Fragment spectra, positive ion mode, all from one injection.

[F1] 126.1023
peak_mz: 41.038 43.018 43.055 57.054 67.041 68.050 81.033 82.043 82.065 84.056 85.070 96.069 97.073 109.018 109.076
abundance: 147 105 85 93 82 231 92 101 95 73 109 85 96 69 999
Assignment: Likely formula C6H11N3 ([M+H]+, ion C6H12N3+). Class: Organonitrogen compounds. It comes off at 30.9 min.
Peak formulas, by exact mass: 41.038 C3H5+ | 43.055 C3H7+ | 68.050 C4H6N+ | 82.065 C5H8N+ | 84.056 C3H6N3+ | 109.076 C6H9N2+

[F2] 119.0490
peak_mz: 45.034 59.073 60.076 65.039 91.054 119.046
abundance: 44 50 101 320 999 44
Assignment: The ion is C8H7O+. It comes off at 25.0 min.
Peak formulas, by exact mass: 65.039 C5H5+ | 91.054 C7H7+

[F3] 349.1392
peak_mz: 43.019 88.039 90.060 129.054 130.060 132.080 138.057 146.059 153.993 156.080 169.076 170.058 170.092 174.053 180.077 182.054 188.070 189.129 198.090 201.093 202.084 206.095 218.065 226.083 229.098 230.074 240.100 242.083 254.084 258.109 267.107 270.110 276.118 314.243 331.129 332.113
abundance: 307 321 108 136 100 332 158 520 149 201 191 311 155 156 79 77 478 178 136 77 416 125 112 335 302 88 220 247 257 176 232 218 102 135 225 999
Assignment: Likely formula C17H20N2O6 ([M+H]+, ion C17H21N2O6+). It comes off at 27.0 min.
Peak formulas, by exact mass: 88.039 C3H6NO2+ | 129.054 C6H9O3+ | 156.080 C11H10N+ | 169.076 C11H9N2+ | 188.070 C11H10NO2+ | 198.090 C13H12NO+ | 206.095 C12H14O3+• | 218.065 C8H12NO6+ | 226.083 C11H14O5+• | 229.098 C13H13N2O2+ | 240.100 C12H16O5+• | 258.109 C12H18O6+• | 270.110 C13H18O6+• | 331.129 C17H19N2O5+ | 332.113 C17H18NO6+
Candidates for C17H20N2O6 [M+H]+, with the chance of each: O=C(O)CCCC(NC(Cc1c[nH]c2ccccc12)C(=O)O)C(=O)O, p=0.22 | CC(=O)OC(C)C(NC(Cc1c[nH]c2ccccc12)C(=O)O)C(=O)O, p=0.04 | something else, p=0.74

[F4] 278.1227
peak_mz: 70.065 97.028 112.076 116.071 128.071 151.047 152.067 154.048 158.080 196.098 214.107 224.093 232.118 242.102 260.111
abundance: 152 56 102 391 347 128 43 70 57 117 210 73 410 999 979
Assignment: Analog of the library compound (CC(C)CC(NC(C=O)C(O)C(O)C(O)CO)C(=O)O); mass difference -16.0313, -CH4. 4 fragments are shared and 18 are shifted. Formula C11H19NO7, [M+H]+. The link is tentative. It comes off at 29.9 min.
Peak formulas, by exact mass: 70.065 C4H8N+ | 97.028 C5H5O2+ | 112.076 C6H10NO+ | 116.071 C5H10NO2+ | 196.098 C10H14NO3+ | 214.107 C10H16NO4+ | 232.118 C10H18NO5+ | 242.102 C11H16NO5+ | 260.111 C11H18NO6+

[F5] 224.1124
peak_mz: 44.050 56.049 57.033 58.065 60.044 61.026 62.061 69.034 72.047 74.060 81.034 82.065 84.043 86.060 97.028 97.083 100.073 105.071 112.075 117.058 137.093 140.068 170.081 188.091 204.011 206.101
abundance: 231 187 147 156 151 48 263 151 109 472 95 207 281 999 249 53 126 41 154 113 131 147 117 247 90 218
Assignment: The ion is C8H18NO6+. It comes off at 28.3 min.
Peak formulas, by exact mass: 44.050 C2H6N+ | 56.049 C3H6N+ | 57.033 C3H5O+ | 58.065 C3H8N+ | 60.044 C2H6NO+ | 69.034 C4H5O+ | 74.060 C3H8NO+ | 82.065 C5H8N+ | 86.060 C4H8NO+ | 97.028 C5H5O2+ | 112.075 C6H10NO+ | 117.058 C8H7N+• | 170.081 C8H12NO3+ | 188.091 C8H14NO4+ | 206.101 C8H16NO5+

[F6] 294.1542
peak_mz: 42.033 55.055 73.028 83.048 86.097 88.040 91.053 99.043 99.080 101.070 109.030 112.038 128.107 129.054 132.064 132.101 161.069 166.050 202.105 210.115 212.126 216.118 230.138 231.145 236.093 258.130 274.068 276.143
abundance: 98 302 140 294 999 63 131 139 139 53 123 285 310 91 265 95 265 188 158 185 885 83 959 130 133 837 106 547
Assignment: Likely formula C12H23NO7 ([M+H]+, ion C12H24NO7+). It comes off at 23.8 min.
Peak formulas, by exact mass: 42.033 C2H4N+ | 73.028 C3H5O2+ | 83.048 C5H7O+ | 86.097 C5H12N+ | 99.043 C5H7O2+ | 99.080 C6H11O+ | 112.038 C5H6NO2+ | 128.107 C7H14NO+ | 129.054 C6H9O3+ | 230.138 C11H20NO4+ | 276.143 C12H22NO6+

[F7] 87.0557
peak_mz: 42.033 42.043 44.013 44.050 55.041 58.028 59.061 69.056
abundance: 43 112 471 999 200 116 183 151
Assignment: Likely formula C3H6N2O ([M+H]+, ion C3H7N2O+). It comes off at 28.2 min.
Peak formulas, by exact mass: 42.033 C2H4N+ | 44.013 CH2NO+ | 44.050 C2H6N+ | 58.028 C2H4NO+ | 59.061 C2H7N2+
Candidates for C3H6N2O [M+H]+, with the chance of each: 2-Imidazolidinone, O=C1NCCN1, p=0.32 | 4-methyl-1,3-diazetidin-2-one, CC1NC(=O)N1, p=0.05 | 4,5-dihydro-1,3-oxazol-2-amine, NC1=NCCO1, p=0.03 | something else, p=0.60

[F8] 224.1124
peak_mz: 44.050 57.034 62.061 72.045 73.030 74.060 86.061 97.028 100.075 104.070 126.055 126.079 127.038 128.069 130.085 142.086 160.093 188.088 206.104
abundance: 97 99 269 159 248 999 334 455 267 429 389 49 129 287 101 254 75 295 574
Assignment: Likely formula C8H17NO6 ([M+H]+, ion C8H18NO6+). Class: Organooxygen compounds. It comes off at 27.7 min.
Peak formulas, by exact mass: 44.050 C2H6N+ | 57.034 C3H5O+ | 72.045 C3H6NO+ | 74.060 C3H8NO+ | 86.061 C4H8NO+ | 97.028 C5H5O2+ | 100.075 C5H10NO+ | 104.070 C4H10NO2+ | 126.055 C6H8NO2+ | 127.038 C6H7O3+ | 142.086 C7H12NO2+
Candidates for C8H17NO6 [M+H]+, with the chance of each: 6-[(2-hydroxyethylamino)methyl]oxane-2,3,4,5-tetrol, OCCNCC1OC(O)C(O)C(O)C1O, p=0.10 | 2,3,4,5-tetrahydroxy-6-(2-hydroxyethylamino)hexanal, O=CC(O)C(O)C(O)C(O)CNCCO, p=0.09 | O=CC(NCCO)C(O)C(O)C(O)CO (in silico), p=0.07 | something else, p=0.74

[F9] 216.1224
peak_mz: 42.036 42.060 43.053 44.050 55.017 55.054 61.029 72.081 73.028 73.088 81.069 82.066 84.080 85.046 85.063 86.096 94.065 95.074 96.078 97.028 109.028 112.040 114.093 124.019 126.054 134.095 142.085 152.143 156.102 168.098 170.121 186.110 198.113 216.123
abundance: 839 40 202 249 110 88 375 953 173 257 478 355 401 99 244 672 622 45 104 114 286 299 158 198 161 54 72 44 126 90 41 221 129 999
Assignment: The ion is C10H18NO4+. May be an in-source fragment. It comes off at 27.0 min.
Peak formulas, by exact mass: 43.053 C3H7+ | 44.050 C2H6N+ | 55.017 C3H3O+ | 55.054 C4H7+ | 61.029 C2H5O2+ | 72.081 C4H10N+ | 73.028 C3H5O2+ | 86.096 C5H12N+ | 94.065 C6H8N+ | 97.028 C5H5O2+ | 109.028 C6H5O2+ | 112.040 C5H6NO2+ | 126.054 C6H8NO2+ | 156.102 C8H14NO2+ | 198.113 C10H16NO3+ | 216.123 C10H18NO4+ (precursor)

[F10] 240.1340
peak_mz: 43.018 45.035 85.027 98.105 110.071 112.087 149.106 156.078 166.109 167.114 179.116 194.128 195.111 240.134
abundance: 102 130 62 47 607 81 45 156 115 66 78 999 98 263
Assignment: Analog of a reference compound (CCCCCCCCC(=O)NC(Cc1c[nH]cn1)C(=O)O); mass difference -56.0626, -C4H8. 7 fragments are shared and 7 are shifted. That gives C11H17N3O3 ([M+H]+). Treat the relationship as a lead only. It comes off at 24.6 min.
Peak formulas, by exact mass: 110.071 C5H8N3+ | 112.087 C5H10N3+ | 156.078 C6H10N3O2+ | 166.109 C9H14N2O+• | 194.128 C10H16N3O+ | 240.134 C11H18N3O3+ (precursor)

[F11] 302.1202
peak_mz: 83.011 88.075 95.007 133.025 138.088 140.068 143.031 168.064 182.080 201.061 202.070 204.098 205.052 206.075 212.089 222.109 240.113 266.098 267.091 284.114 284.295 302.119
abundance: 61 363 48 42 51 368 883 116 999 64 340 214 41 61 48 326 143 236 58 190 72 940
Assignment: Likely formula C11H21NO7 ([M+Na]+, ion C11H21NNaO7+). It comes off at 29.4 min.
Peak formulas, by exact mass: 83.011 C2H4NaO2+ | 88.075 C4H10NO+ | 138.088 C6H13NNaO+ | 140.068 C5H11NNaO2+ | 143.031 C4H8NaO4+ | 168.064 C6H11NNaO3+ | 182.080 C7H13NNaO3+ | 212.089 C8H15NNaO4+ | 222.109 C10H17NNaO3+ | 302.119 C11H21NNaO7+ (precursor)
Candidates for C11H21NO7 [M+Na]+, with the chance of each: CC(C)C(NC(C=O)C(O)C(O)C(O)CO)C(=O)O, p=0.13 | N-(1-deoxy-fructopyranos-1-yl)-valine betaine, CC(C)C(NCC1(O)OCC(O)C(O)C1O)C(=O)O, p=0.05 | something else, p=0.82

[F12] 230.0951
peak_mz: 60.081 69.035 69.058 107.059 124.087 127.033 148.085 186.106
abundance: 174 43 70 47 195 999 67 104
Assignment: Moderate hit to Ergothioneine, C[N+](C)(C)C(Cc1c[nH]c(=S)[nH]1)C(=O)O; C9H16N3O2S as [M]+. The formula is firmer than the structure. (Organic acids and derivatives > Carboxylic acids and derivatives). It comes off at 26.9 min.
Peak formulas, by exact mass: 60.081 C3H10N+ | 127.033 C5H7N2S+ | 186.106 C8H16N3S+

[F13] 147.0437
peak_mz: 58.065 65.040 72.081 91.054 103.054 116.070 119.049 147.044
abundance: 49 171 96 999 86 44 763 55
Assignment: The ion is C9H7O2+. It comes off at 25.4 min.
Peak formulas, by exact mass: 65.040 C5H5+ | 91.054 C7H7+ | 103.054 C8H7+ | 119.049 C8H7O+ | 147.044 C9H7O2+ (precursor)

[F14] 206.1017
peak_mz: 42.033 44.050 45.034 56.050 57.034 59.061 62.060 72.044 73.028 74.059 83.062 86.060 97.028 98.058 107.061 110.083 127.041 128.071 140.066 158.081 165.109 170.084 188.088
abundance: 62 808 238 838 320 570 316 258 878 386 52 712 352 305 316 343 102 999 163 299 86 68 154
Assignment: Likely formula C8H15NO5 ([M+H]+, ion C8H16NO5+). It comes off at 26.5 min.
Peak formulas, by exact mass: 42.033 C2H4N+ | 44.050 C2H6N+ | 45.034 C2H5O+ | 56.050 C3H6N+ | 57.034 C3H5O+ | 62.060 C2H8NO+ | 72.044 C3H6NO+ | 73.028 C3H5O2+ | 74.059 C3H8NO+ | 86.060 C4H8NO+ | 97.028 C5H5O2+ | 128.071 C6H10NO2+ | 158.081 C7H12NO3+
Candidates for C8H15NO5 [M+H]+, with the chance of each: 1-Deoxy-N-acetylglucosamine, CC(=O)NC1COC(CO)C(O)C1O, p=0.14 | CCN=CC(=O)C(O)C(O)C(O)CO (in silico), p=0.03 | something else, p=0.83

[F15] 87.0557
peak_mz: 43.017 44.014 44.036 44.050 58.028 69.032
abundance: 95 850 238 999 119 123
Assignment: Likely formula C3H6N2O ([M+H]+, ion C3H7N2O+). It comes off at 28.6 min.
Peak formulas, by exact mass: 43.017 C2H3O+ | 44.014 CH2NO+ | 44.050 C2H6N+ | 58.028 C2H4NO+
Candidates for C3H6N2O [M+H]+, with the chance of each: 1-methyl-1,3-diazetidin-2-one, CN1CNC1=O, p=0.18 | 2-Imidazolidinone, O=C1NCCN1, p=0.11 | something else, p=0.71

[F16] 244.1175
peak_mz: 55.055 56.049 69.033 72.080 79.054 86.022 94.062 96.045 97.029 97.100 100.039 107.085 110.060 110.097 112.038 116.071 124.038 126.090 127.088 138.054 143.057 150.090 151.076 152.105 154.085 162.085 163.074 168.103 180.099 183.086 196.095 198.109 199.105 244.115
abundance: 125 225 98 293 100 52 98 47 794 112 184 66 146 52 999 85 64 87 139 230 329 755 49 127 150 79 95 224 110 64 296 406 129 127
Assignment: The ion is C11H18NO5+. Class: Carboxylic acids and derivatives. It comes off at 28.8 min.
Peak formulas, by exact mass: 56.049 C3H6N+ | 69.033 C4H5O+ | 72.080 C4H10N+ | 79.054 C6H7+ | 96.045 C5H6NO+ | 97.029 C5H5O2+ | 100.039 C4H6NO2+ | 107.085 C8H11+ | 110.060 C6H8NO+ | 110.097 C7H12N+ | 112.038 C5H6NO2+ | 116.071 C5H10NO2+ | 124.038 C6H6NO2+ | 138.054 C7H8NO2+ | 150.090 C9H12NO+ | 244.115 C11H18NO5+ (precursor)

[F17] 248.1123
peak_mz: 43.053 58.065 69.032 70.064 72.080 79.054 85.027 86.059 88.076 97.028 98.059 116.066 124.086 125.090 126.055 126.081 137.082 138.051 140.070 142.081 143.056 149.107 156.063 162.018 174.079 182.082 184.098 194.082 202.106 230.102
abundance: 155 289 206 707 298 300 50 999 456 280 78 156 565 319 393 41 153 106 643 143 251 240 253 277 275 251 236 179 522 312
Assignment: Likely formula C10H17NO6 ([M+H]+, ion C10H18NO6+). It comes off at 31.1 min.
Peak formulas, by exact mass: 58.065 C3H8N+ | 70.064 C4H8N+ | 72.080 C4H10N+ | 79.054 C6H7+ | 86.059 C4H8NO+ | 88.076 C4H10NO+ | 97.028 C5H5O2+ | 98.059 C5H8NO+ | 126.055 C6H8NO2+ | 137.082 C5H13O4+ | 140.070 C7H10NO2+ | 182.082 C9H12NO3+ | 184.098 C9H14NO3+ | 202.106 C9H16NO4+ | 230.102 C10H16NO5+

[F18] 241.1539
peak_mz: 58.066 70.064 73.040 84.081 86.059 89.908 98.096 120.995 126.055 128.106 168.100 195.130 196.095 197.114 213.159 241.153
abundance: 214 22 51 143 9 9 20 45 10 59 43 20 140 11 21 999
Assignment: The ion is C12H21N2O3+. Class: Carboxylic acids and derivatives. It comes off at 24.1 min.
Peak formulas, by exact mass: 58.066 C3H8N+ | 73.040 C2H5N2O+ | 84.081 C5H10N+ | 86.059 C4H8NO+ | 98.096 C6H12N+ | 126.055 C6H8NO2+ | 128.106 C7H14NO+ | 213.159 C11H21N2O2+ | 241.153 C12H21N2O3+ (precursor)
Candidates, with the chance of each: N,N-dimethyl-prolyl-proline, C[N+]1(C)CCCC1C(=O)N1CCCC1C(=O)O as [M]+, p=0.30 | CN(C)CCC=CC(=O)N1CCCC1C(=O)O as [M+H]+ (in silico), p=0.03 | something else, p=0.67

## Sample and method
Organism: Homo sapiens
Acquired on: 6545 Q-TOF LC/MS
Dose: 20 uL injection
Study: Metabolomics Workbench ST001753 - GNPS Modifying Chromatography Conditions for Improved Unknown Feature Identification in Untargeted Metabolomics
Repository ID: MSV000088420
